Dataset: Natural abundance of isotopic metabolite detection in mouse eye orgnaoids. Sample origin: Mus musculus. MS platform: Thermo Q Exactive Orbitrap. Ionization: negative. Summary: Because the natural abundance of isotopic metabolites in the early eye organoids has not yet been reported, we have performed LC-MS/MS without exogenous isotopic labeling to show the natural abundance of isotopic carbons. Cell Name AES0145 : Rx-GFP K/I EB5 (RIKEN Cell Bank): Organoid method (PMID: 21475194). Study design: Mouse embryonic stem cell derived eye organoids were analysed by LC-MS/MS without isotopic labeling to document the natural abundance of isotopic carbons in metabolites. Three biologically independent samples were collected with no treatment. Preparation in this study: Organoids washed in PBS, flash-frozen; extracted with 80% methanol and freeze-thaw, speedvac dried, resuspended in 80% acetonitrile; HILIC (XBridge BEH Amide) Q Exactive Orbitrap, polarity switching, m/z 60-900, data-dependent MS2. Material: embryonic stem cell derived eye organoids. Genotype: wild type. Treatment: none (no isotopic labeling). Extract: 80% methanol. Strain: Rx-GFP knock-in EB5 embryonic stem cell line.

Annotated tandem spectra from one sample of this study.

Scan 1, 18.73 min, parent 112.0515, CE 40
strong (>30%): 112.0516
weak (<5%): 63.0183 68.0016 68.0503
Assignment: Ion formula C4H6N3O-; adduct and structure open.
Annotated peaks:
  112.0516 = C4H6N3O- precursor
  68.0016 = C2N2O-•

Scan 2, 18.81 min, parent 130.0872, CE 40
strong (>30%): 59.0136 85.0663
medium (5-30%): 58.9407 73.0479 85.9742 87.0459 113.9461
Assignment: Ion formula C6H12NO2-; adduct and structure open.
Annotated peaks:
  87.0459 = C4H7O2- (C2H5N lost)
  85.0663 = C5H9O- (CH3NO lost)
  59.0136 = C2H3O2- (C4H9N lost)

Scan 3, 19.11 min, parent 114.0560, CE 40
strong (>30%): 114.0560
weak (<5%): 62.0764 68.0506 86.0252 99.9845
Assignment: Ion formula C5H8NO2-; adduct and structure open.
Annotated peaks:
  114.0560 = C5H8NO2- precursor
  86.0252 = C3H4NO2- (C2H4 lost)
  68.0506 = C4H6N- (CH2O2 lost)

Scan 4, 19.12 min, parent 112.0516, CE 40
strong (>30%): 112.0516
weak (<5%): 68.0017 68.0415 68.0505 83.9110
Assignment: Ion formula C4H6N3O-; adduct and structure open.
Annotated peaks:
  112.0516 = C4H6N3O- precursor
  68.0017 = C2N2O-•

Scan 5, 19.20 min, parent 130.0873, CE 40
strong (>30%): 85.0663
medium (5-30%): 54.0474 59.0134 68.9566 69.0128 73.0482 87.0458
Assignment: Ion formula C6H12NO2-; adduct and structure open.
Annotated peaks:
  87.0458 = C4H7O2- (C2H5N lost)
  85.0663 = C5H9O- (CH3NO lost)
  59.0134 = C2H3O2- (C4H9N lost)

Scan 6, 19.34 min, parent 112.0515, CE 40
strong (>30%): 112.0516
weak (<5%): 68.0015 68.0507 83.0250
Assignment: Ion formula C4H6N3O-; adduct and structure open.
Annotated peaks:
  112.0516 = C4H6N3O- precursor
  83.0250 = C3H3N2O- (CH3N lost)
  68.0015 = C2N2O-•

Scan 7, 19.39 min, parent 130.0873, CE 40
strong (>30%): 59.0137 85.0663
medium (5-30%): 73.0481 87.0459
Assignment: Ion formula C6H12NO2-; adduct and structure open.
Annotated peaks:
  87.0459 = C4H7O2- (C2H5N lost)
  85.0663 = C5H9O- (CH3NO lost)
  59.0137 = C2H3O2- (C4H9N lost)

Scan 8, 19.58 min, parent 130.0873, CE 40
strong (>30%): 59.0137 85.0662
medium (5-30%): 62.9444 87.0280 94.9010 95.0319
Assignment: Ion formula C6H12NO2-; adduct and structure open.
Annotated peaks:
  85.0662 = C5H9O- (CH3NO lost)
  59.0137 = C2H3O2- (C4H9N lost)

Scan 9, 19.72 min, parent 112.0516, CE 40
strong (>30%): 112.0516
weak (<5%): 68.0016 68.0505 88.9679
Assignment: Ion formula C4H6N3O-; adduct and structure open.
Annotated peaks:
  112.0516 = C4H6N3O- precursor
  68.0016 = C2N2O-•

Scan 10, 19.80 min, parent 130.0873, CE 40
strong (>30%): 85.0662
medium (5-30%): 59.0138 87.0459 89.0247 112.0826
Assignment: Ion formula C6H12NO2-; adduct and structure open.
Annotated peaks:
  87.0459 = C4H7O2- (C2H5N lost)
  85.0662 = C5H9O- (CH3NO lost)
  59.0138 = C2H3O2- (C4H9N lost)

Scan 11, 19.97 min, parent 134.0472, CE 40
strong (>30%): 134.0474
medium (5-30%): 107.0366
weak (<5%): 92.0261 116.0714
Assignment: Ion formula C5H4N5-; adduct and structure open.
Annotated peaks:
  134.0474 = C5H4N5- precursor
  107.0366 = C4H3N4- (HCN lost)
  92.0261 = C4H2N3- (CH2N2 lost)

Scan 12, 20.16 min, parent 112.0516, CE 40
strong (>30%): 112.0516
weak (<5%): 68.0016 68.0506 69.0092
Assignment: Ion formula C4H6N3O-; adduct and structure open.
Annotated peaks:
  112.0516 = C4H6N3O- precursor
  69.0092 = C2HN2O- (C2H5N lost)
  68.0016 = C2N2O-•

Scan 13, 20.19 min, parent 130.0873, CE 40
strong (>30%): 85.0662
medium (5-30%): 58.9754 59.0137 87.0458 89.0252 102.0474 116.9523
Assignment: Ion formula C6H12NO2-; adduct and structure open.
Annotated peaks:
  87.0458 = C4H7O2- (C2H5N lost)
  85.0662 = C5H9O- (CH3NO lost)
  59.0137 = C2H3O2- (C4H9N lost)

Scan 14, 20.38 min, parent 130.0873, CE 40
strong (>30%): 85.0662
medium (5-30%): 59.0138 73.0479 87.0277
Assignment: Ion formula C6H12NO2-; adduct and structure open.
Annotated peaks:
  85.0662 = C5H9O- (CH3NO lost)
  59.0138 = C2H3O2- (C4H9N lost)

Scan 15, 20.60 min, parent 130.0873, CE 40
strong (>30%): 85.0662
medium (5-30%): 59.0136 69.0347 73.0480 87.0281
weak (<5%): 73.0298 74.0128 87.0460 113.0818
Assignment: Ion formula C6H12NO2-; adduct and structure open.
Annotated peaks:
  87.0460 = C4H7O2- (C2H5N lost)
  85.0662 = C5H9O- (CH3NO lost)
  73.0298 = C3H5O2- (C3H7N lost)
  69.0347 = C4H5O- (C2H7NO lost)
  59.0136 = C2H3O2- (C4H9N lost)

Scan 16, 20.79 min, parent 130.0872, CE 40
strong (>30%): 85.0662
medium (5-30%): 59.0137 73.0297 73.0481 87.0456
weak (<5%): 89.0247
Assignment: Ion formula C6H12NO2-; adduct and structure open.
Annotated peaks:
  87.0456 = C4H7O2- (C2H5N lost)
  85.0662 = C5H9O- (CH3NO lost)
  73.0297 = C3H5O2- (C3H7N lost)
  59.0137 = C2H3O2- (C4H9N lost)
